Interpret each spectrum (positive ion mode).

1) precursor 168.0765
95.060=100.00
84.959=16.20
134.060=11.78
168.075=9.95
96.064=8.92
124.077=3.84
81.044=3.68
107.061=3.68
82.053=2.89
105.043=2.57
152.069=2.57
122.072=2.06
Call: Spinacine, O=C(O)C1Cc2[nH]cnc2CN1; C7H9N3O2, [M+H]+. No standard was run. Confidence 0.91. Retention time: 0.2 min.
Chance of each structure for C7H9N3O2 [M+H]+: Spinacine, O=C(O)C1Cc2[nH]cnc2CN1: 0.91 | something else: 0.09
Annotated peaks: 95.060 C5H7N2+ loss of C2H3NO2 | 168.075 precursor

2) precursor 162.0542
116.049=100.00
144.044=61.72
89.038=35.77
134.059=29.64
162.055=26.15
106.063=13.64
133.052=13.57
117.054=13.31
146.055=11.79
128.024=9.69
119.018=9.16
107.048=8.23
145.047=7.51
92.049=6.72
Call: Ion formula C9H8NO2+; adduct and structure open. Likely class: Quinolines and derivatives. May be an in-source fragment. Confidence 1.00. Retention time: 1.7 min.
Annotated peaks: 89.038 C7H5+ loss of C2H3NO2 | 92.049 C6H6N+ loss of C3H2O2 | 107.048 C7H7O+ loss of C2HNO | 116.049 C8H6N+ loss of CH2O2 | 133.052 C8H7NO+• | 134.059 C8H8NO+ loss of CO | 144.044 C9H6NO+ loss of H2O | 162.055 precursor

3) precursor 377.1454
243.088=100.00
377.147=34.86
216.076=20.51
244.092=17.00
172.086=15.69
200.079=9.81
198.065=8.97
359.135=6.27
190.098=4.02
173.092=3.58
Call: Level 3: C17H20N4O6 | [M+H]+ | Riboflavin or isomer | Cc1cc2nc3c(=O)[nH]c(=O)nc-3n(CC(O)C(O)C(O)CO)c2cc1C. Retention time: 2.8 min.
Annotated peaks: 172.086 C10H10N3+ | 198.065 C11H8N3O+ | 243.088 C12H11N4O2+ | 359.135 C17H19N4O5+ loss of H2O | 377.147 precursor

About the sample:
Species: Mus musculus
Mass spectrometer: maXis
Study design: Untargeted LC-MS/MS metabolomics of mouse samples in a study of e-cigarette vapor exposure.
Method: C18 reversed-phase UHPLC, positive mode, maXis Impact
Extract: methanol
Title: SEED - - E-cig
MassIVE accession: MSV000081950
